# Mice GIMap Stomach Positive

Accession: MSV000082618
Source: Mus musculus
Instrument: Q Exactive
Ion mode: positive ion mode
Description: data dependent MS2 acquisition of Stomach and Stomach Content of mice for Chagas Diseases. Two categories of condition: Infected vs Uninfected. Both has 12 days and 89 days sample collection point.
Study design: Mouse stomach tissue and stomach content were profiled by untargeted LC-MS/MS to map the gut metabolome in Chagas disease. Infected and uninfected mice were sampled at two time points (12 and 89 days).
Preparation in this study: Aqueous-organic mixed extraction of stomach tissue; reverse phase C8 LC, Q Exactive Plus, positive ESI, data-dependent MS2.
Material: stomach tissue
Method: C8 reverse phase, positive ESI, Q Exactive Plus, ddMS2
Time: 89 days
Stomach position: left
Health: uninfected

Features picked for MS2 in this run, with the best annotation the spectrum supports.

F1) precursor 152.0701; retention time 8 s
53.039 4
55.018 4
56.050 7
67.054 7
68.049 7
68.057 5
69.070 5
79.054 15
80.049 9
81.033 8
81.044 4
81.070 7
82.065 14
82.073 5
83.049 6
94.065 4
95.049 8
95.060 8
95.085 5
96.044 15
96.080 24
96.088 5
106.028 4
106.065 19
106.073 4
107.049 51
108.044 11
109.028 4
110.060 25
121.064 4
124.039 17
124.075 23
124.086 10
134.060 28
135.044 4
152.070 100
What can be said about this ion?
The ion is C8H10NO2+.
Assigned peaks: 53.039 = C4H5+; 55.018 = C3H3O+; 56.050 = C3H6N+; 67.054 = C5H7+; 68.049 = C4H6N+; 69.070 = C5H9+; 79.054 = C6H7+; 80.049 = C5H6N+; 81.033 = C5H5O+; 81.070 = C6H9+; 82.065 = C5H8N+; 83.049 = C5H7O+; 94.065 = C6H8N+; 95.049 = C6H7O+; 96.044 = C5H6NO+; 96.080 = C6H10N+; 106.028 = C6H4NO+; 106.065 = C7H8N+; 107.049 = C7H7O+; 108.044 = C6H6NO+; 109.028 = C6H5O2+; 110.060 = C6H8NO+; 124.039 = C6H6NO2+; 124.075 = C7H10NO+; 134.060 = C8H8NO+; 135.044 = C8H7O2+; 152.070 = precursor

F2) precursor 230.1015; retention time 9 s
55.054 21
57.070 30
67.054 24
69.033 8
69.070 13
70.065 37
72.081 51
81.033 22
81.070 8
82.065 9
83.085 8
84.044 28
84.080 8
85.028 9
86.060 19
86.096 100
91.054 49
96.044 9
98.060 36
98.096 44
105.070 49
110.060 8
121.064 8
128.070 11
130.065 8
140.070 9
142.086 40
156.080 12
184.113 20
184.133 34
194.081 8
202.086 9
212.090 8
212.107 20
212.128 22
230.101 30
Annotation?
Best ion formula, uncertain: C10H16NO5+.
Assigned peaks: 55.054 = C4H7+; 57.070 = C4H9+; 67.054 = C5H7+; 69.033 = C4H5O+; 69.070 = C5H9+; 70.065 = C4H8N+; 72.081 = C4H10N+; 81.033 = C5H5O+; 81.070 = C6H9+; 82.065 = C5H8N+; 83.085 = C6H11+; 84.044 = C4H6NO+; 84.080 = C5H10N+; 85.028 = C4H5O2+; 86.060 = C4H8NO+; 86.096 = C5H12N+; 91.054 = C7H7+; 96.044 = C5H6NO+; 98.060 = C5H8NO+; 98.096 = C6H12N+; 105.070 = C8H9+; 110.060 = C6H8NO+; 121.064 = C8H9O+; 128.070 = C6H10NO2+; 130.065 = C9H8N+; 140.070 = C7H10NO2+; 142.086 = C7H12NO2+; 194.081 = C10H12NO3+; 230.101 = precursor

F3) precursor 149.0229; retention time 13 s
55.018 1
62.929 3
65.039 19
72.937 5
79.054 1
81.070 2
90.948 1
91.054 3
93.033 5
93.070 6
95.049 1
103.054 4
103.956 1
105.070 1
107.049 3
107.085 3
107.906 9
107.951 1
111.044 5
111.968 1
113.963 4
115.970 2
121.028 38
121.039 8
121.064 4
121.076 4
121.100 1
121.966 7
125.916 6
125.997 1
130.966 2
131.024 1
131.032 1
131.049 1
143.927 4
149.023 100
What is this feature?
The ion is C8H5O3+.
Assigned peaks: 65.039 = C5H5+; 93.033 = C6H5O+; 121.028 = C7H5O2+; 149.023 = precursor

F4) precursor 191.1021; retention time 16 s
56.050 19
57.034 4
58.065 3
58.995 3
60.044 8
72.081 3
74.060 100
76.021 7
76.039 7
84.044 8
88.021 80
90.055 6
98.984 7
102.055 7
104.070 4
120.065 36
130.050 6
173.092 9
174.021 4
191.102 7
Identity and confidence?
Likely formula C7H14N2O4 ([M+H]+, ion C7H15N2O4+).
Assigned peaks: 56.050 = C3H6N+; 60.044 = C2H6NO+; 74.060 = C3H8NO+; 76.039 = C2H6NO2+; 84.044 = C4H6NO+; 90.055 = C3H8NO2+; 102.055 = C4H8NO2+; 104.070 = C4H10NO2+; 120.065 = C4H10NO3+; 130.050 = C5H8NO3+; 173.092 = C7H13N2O3+; 191.102 = precursor
Ranked candidates for C7H14N2O4 [M+H]+: 0.10 H-thr-ala-oh, CC(NC(=O)C(N)C(C)O)C(=O)O; 0.90 none of these

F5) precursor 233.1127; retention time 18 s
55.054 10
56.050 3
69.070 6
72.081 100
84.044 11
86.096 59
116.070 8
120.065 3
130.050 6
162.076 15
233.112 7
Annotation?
Likely formula C9H16N2O5 ([M+H]+, ion C9H17N2O5+).
Assigned peaks: 55.054 = C4H7+; 69.070 = C5H9+; 72.081 = C4H10N+; 84.044 = C4H6NO+; 86.096 = C5H12N+; 116.070 = C5H10NO2+; 130.050 = C5H8NO3+; 162.076 = C6H12NO4+; 233.112 = precursor

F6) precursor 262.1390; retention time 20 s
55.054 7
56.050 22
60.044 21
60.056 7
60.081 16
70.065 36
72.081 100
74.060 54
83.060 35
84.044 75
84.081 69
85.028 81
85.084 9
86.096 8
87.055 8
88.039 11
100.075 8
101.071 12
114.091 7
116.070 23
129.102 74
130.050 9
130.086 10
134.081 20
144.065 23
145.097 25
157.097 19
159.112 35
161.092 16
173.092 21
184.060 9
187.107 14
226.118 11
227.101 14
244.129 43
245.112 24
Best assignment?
Likely formula C10H19N3O5 ([M+H]+, ion C10H20N3O5+).
Assigned peaks: 55.054 = C4H7+; 56.050 = C3H6N+; 60.044 = C2H6NO+; 60.081 = C3H10N+; 70.065 = C4H8N+; 72.081 = C4H10N+; 74.060 = C3H8NO+; 83.060 = C4H7N2+; 84.044 = C4H6NO+; 84.081 = C5H10N+; 85.028 = C4H5O2+; 86.096 = C5H12N+; 87.055 = C3H7N2O+; 88.039 = C3H6NO2+; 100.075 = C5H10NO+; 101.071 = C4H9N2O+; 114.091 = C6H12NO+; 116.070 = C5H10NO2+; 129.102 = C6H13N2O+; 130.050 = C5H8NO3+; 130.086 = C6H12NO2+; 134.081 = C5H12NO3+; 144.065 = C6H10NO3+; 145.097 = C6H13N2O2+; 157.097 = C7H13N2O2+; 159.112 = C7H15N2O2+; 161.092 = C6H13N2O3+; 173.092 = C7H13N2O3+; 184.060 = C8H10NO4+; 187.107 = C8H15N2O3+; 226.118 = C10H16N3O3+; 227.101 = C10H15N2O4+; 244.129 = C10H18N3O4+; 245.112 = C10H17N2O5+

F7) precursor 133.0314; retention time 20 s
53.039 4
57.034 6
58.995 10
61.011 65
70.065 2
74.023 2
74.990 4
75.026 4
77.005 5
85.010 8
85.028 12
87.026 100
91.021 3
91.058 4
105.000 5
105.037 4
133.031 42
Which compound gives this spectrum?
Likely formula C5H8O2S ([M+H]+, ion C5H9O2S+).
Assigned peaks: 53.039 = C4H5+; 57.034 = C3H5O+; 58.995 = C2H3S+; 61.011 = C2H5S+; 74.990 = C2H3OS+; 75.026 = C3H7S+; 77.005 = C2H5OS+; 85.010 = C4H5S+; 85.028 = C4H5O2+; 87.026 = C4H7S+; 105.000 = C3H5O2S+; 133.031 = precursor
Ranked candidates for C5H8O2S [M+H]+: 0.42 3-methylsulfanyloxolan-2-one, CSC1CCOC1=O; 0.58 none of these

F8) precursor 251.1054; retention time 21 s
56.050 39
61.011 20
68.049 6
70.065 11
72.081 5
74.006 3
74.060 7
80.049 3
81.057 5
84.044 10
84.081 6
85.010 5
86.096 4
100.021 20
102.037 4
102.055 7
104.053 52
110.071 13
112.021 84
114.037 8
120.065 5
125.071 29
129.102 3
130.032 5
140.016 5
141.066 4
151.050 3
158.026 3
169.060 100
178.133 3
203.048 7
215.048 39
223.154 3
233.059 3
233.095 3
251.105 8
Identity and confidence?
Likely formula C9H18N2O4S ([M+H]+, ion C9H19N2O4S+).
Assigned peaks: 56.050 = C3H6N+; 61.011 = C2H5S+; 68.049 = C4H6N+; 70.065 = C4H8N+; 72.081 = C4H10N+; 74.060 = C3H8NO+; 84.044 = C4H6NO+; 84.081 = C5H10N+; 85.010 = C4H5S+; 100.021 = C4H6NS+; 102.037 = C4H8NS+; 102.055 = C4H8NO2+; 104.053 = C4H10NS+; 112.021 = C5H6NS+; 114.037 = C5H8NS+; 120.065 = C4H10NO3+; 125.071 = C6H9N2O+; 130.032 = C5H8NOS+; 140.016 = C6H6NOS+; 141.066 = C6H9N2O2+; 169.060 = C7H9N2O3+; 203.048 = C7H11N2O3S+; 251.105 = precursor
Ranked candidates for C9H18N2O4S [M+H]+: 0.50 H-Met-Thr-OH, CSCCC(N)C(=O)NC(C(=O)O)C(C)O; 0.50 none of these

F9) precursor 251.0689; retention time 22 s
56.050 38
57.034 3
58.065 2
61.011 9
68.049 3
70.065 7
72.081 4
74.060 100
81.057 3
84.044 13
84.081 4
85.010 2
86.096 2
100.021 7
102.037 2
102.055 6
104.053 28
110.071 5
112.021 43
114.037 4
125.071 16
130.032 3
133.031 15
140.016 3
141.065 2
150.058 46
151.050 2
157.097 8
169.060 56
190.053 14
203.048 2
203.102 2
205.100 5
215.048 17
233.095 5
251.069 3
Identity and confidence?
Likely formula C8H14N2O5S ([M+H]+, ion C8H15N2O5S+).
Assigned peaks: 56.050 = C3H6N+; 61.011 = C2H5S+; 70.065 = C4H8N+; 74.060 = C3H8NO+; 84.044 = C4H6NO+; 100.021 = C4H6NS+; 102.055 = C4H8NO2+; 104.053 = C4H10NS+; 112.021 = C5H6NS+; 114.037 = C5H8NS+; 125.071 = C6H9N2O+; 133.031 = C5H9O2S+; 150.058 = C5H12NO2S+; 157.097 = C7H13N2O2+; 169.060 = C7H9N2O3+; 190.053 = C7H12NO3S+; 215.048 = C8H11N2O3S+; 251.069 = precursor

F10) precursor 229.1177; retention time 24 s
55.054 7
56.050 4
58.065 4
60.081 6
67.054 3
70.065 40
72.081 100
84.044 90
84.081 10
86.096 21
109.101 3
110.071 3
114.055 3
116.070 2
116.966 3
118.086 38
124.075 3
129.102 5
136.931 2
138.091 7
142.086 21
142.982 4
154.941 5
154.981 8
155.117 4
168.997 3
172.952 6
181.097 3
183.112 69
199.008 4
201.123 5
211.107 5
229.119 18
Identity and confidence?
The ion is C10H17N2O4+.
Assigned peaks: 55.054 = C4H7+; 56.050 = C3H6N+; 58.065 = C3H8N+; 60.081 = C3H10N+; 70.065 = C4H8N+; 72.081 = C4H10N+; 84.044 = C4H6NO+; 84.081 = C5H10N+; 86.096 = C5H12N+; 118.086 = C5H12NO2+; 129.102 = C6H13N2O+; 138.091 = C8H12NO+; 142.086 = C7H12NO2+; 155.117 = C8H15N2O+; 183.112 = C9H15N2O2+; 201.123 = C9H17N2O3+; 211.107 = C10H15N2O3+; 229.119 = precursor

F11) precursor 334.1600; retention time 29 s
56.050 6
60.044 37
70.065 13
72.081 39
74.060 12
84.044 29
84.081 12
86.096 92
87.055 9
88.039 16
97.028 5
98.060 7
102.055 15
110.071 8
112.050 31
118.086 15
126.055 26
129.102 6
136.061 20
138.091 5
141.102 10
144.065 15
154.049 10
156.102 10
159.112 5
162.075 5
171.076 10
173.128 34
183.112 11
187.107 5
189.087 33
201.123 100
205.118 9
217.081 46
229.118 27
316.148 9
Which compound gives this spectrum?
Likely formula C13H23N3O7 ([M+H]+, ion C13H24N3O7+).
Assigned peaks: 56.050 = C3H6N+; 60.044 = C2H6NO+; 70.065 = C4H8N+; 72.081 = C4H10N+; 74.060 = C3H8NO+; 84.044 = C4H6NO+; 84.081 = C5H10N+; 86.096 = C5H12N+; 87.055 = C3H7N2O+; 88.039 = C3H6NO2+; 97.028 = C5H5O2+; 98.060 = C5H8NO+; 102.055 = C4H8NO2+; 110.071 = C5H8N3+; 112.050 = C4H6N3O+; 118.086 = C5H12NO2+; 126.055 = C6H8NO2+; 129.102 = C6H13N2O+; 138.091 = C8H12NO+; 141.102 = C7H13N2O+; 144.065 = C6H10NO3+; 154.049 = C7H8NO3+; 156.102 = C8H14NO2+; 159.112 = C7H15N2O2+; 162.075 = C6H12NO4+; 171.076 = C7H11N2O3+; 173.128 = C8H17N2O2+; 183.112 = C9H15N2O2+; 187.107 = C8H15N2O3+; 189.087 = C7H13N2O4+; 201.123 = C9H17N2O3+; 205.118 = C8H17N2O4+; 217.081 = C8H13N2O5+; 229.118 = C10H17N2O4+; 316.148 = C13H22N3O6+
Ranked candidates for C13H23N3O7 [M+H]+: 0.11 Ser-Glu-Val, CC(C)C(NC(=O)C(CCC(=O)O)NC(=O)C(N)CO)C(=O)O; 0.03 Glu-Val-Ser, CC(C)C(NC(=O)C(N)CCC(=O)O)C(=O)NC(CO)C(=O)O; 0.86 none of these

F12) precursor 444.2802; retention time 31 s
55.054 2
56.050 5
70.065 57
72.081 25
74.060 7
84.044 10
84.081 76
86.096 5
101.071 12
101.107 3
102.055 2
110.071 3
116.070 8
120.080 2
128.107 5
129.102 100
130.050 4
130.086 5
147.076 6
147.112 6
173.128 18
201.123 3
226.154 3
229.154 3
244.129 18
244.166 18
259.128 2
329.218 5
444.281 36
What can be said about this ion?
Likely formula C20H37N5O6 ([M+H]+, ion C20H38N5O6+).
Assigned peaks: 56.050 = C3H6N+; 70.065 = C4H8N+; 72.081 = C4H10N+; 74.060 = C3H8NO+; 84.044 = C4H6NO+; 84.081 = C5H10N+; 86.096 = C5H12N+; 101.071 = C4H9N2O+; 116.070 = C5H10NO2+; 128.107 = C7H14NO+; 129.102 = C6H13N2O+; 130.086 = C6H12NO2+; 147.076 = C5H11N2O3+; 147.112 = C6H15N2O2+; 173.128 = C8H17N2O2+; 244.129 = C10H18N3O4+; 244.166 = C11H22N3O3+; 329.218 = C15H29N4O4+; 444.281 = precursor

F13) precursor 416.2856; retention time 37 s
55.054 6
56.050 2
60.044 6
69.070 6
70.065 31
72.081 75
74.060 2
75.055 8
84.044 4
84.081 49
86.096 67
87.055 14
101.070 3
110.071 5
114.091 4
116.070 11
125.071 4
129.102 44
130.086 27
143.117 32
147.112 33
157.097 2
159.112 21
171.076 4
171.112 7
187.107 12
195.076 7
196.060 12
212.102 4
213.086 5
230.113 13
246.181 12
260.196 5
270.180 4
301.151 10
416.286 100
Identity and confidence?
Likely formula C19H37N5O5 ([M+H]+, ion C19H38N5O5+). Likely class: Polypeptides.
Assigned peaks: 55.054 = C4H7+; 60.044 = C2H6NO+; 69.070 = C5H9+; 70.065 = C4H8N+; 72.081 = C4H10N+; 75.055 = C2H7N2O+; 84.044 = C4H6NO+; 84.081 = C5H10N+; 86.096 = C5H12N+; 87.055 = C3H7N2O+; 110.071 = C5H8N3+; 114.091 = C6H12NO+; 116.070 = C5H10NO2+; 125.071 = C6H9N2O+; 129.102 = C6H13N2O+; 130.086 = C6H12NO2+; 143.117 = C7H15N2O+; 147.112 = C6H15N2O2+; 159.112 = C7H15N2O2+; 171.076 = C7H11N2O3+; 171.112 = C8H15N2O2+; 187.107 = C8H15N2O3+; 195.076 = C9H11N2O3+; 196.060 = C9H10NO4+; 212.102 = C9H14N3O3+; 213.086 = C9H13N2O4+; 230.113 = C9H16N3O4+; 246.181 = C11H24N3O3+; 260.196 = C12H26N3O3+; 270.180 = C13H24N3O3+; 301.151 = C12H21N4O5+; 416.286 = precursor

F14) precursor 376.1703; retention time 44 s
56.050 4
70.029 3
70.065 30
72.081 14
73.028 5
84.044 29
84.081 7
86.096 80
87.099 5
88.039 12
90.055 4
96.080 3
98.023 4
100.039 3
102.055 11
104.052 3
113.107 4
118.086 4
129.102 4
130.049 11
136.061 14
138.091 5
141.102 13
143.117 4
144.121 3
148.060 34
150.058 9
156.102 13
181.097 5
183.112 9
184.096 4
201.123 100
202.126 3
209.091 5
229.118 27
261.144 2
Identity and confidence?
Likely formula C15H25N3O8 ([M+H]+, ion C15H26N3O8+).
Assigned peaks: 56.050 = C3H6N+; 70.065 = C4H8N+; 72.081 = C4H10N+; 73.028 = C3H5O2+; 84.044 = C4H6NO+; 84.081 = C5H10N+; 86.096 = C5H12N+; 88.039 = C3H6NO2+; 98.023 = C4H4NO2+; 102.055 = C4H8NO2+; 129.102 = C6H13N2O+; 130.049 = C5H8NO3+; 138.091 = C8H12NO+; 141.102 = C7H13N2O+; 148.060 = C5H10NO4+; 156.102 = C8H14NO2+; 181.097 = C9H13N2O2+; 183.112 = C9H15N2O2+; 184.096 = C9H14NO3+; 201.123 = C9H17N2O3+; 209.091 = C10H13N2O3+; 229.118 = C10H17N2O4+
Ranked candidates for C15H25N3O8 [M+H]+: 0.07 Asp-Ile-Glu, CCC(C)C(NC(=O)C(N)CC(=O)O)C(=O)NC(CCC(=O)O)C(=O)O; 0.05 Asp-Leu-Glu, CC(C)CC(NC(=O)C(N)CC(=O)O)C(=O)NC(CCC(=O)O)C(=O)O; 0.88 none of these

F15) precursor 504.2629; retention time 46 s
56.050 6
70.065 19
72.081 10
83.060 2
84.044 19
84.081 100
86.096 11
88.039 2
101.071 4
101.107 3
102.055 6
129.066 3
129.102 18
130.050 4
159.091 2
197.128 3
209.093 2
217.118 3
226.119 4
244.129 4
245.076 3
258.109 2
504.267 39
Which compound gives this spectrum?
The ion is C21H38N5O9+.
Assigned peaks: 56.050 = C3H6N+; 70.065 = C4H8N+; 72.081 = C4H10N+; 84.044 = C4H6NO+; 84.081 = C5H10N+; 86.096 = C5H12N+; 102.055 = C4H8NO2+; 129.102 = C6H13N2O+; 130.050 = C5H8NO3+; 504.267 = precursor

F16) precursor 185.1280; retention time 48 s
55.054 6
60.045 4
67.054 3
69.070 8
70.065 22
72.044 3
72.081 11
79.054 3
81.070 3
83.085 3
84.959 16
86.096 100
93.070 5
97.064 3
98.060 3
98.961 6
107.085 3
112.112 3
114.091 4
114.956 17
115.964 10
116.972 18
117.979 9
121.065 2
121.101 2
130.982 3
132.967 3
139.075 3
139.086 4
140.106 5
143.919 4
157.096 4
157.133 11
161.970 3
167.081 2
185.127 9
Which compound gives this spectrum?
The ion is C9H17N2O2+. Likely class: Carboxylic acids and derivatives.
Assigned peaks: 55.054 = C4H7+; 69.070 = C5H9+; 70.065 = C4H8N+; 72.081 = C4H10N+; 86.096 = C5H12N+; 93.070 = C7H9+; 140.106 = C8H14NO+; 157.096 = C7H13N2O2+; 157.133 = C8H17N2O+; 185.127 = precursor
Ranked candidates for C9H16N2O2 [M+H]+: 0.07 3-methyl-6-(2-methylpropyl)piperazine-2,5-dione, CC(C)CC1NC(=O)C(C)NC1=O; 0.04 3-[(2S)-Butan-2-yl]-6-methylpiperazine-2,5-dione, CCC(C)C1NC(=O)C(C)NC1=O; 0.89 none of these

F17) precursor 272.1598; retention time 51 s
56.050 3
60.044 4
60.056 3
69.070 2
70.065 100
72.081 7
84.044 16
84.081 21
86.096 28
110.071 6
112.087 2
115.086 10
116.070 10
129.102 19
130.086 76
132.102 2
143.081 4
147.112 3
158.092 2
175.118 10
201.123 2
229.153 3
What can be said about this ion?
Likely formula C12H21N3O4 ([M+H]+, ion C12H22N3O4+).
Assigned peaks: 70.065 = C4H8N+; 72.081 = C4H10N+; 84.044 = C4H6NO+; 84.081 = C5H10N+; 86.096 = C5H12N+; 110.071 = C5H8N3+; 115.086 = C5H11N2O+; 116.070 = C5H10NO2+; 129.102 = C6H13N2O+; 130.086 = C6H12NO2+

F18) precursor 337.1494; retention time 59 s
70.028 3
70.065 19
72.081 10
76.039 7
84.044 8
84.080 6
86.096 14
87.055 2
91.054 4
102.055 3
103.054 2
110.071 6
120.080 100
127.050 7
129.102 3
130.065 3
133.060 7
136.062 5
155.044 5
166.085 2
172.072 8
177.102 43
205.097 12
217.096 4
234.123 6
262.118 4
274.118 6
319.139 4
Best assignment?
Likely formula C15H20N4O5 ([M+H]+, ion C15H21N4O5+).
Assigned peaks: 70.065 = C4H8N+; 72.081 = C4H10N+; 76.039 = C2H6NO2+; 84.044 = C4H6NO+; 84.080 = C5H10N+; 86.096 = C5H12N+; 110.071 = C5H8N3+; 120.080 = C8H10N+; 127.050 = C5H7N2O2+; 133.060 = C4H9N2O3+; 155.044 = C6H7N2O3+; 172.072 = C6H10N3O3+; 177.102 = C10H13N2O+; 205.097 = C11H13N2O2+; 217.096 = C12H13N2O2+; 234.123 = C12H16N3O2+; 262.118 = C13H16N3O3+; 274.118 = C14H16N3O3+; 319.139 = C15H19N4O4+
Ranked candidates for C15H20N4O5 [M+H]+: 0.51 NCC(=O)NC(Cc1ccccc1)C(=O)NCC(=O)NCC(=O)O; 0.49 none of these
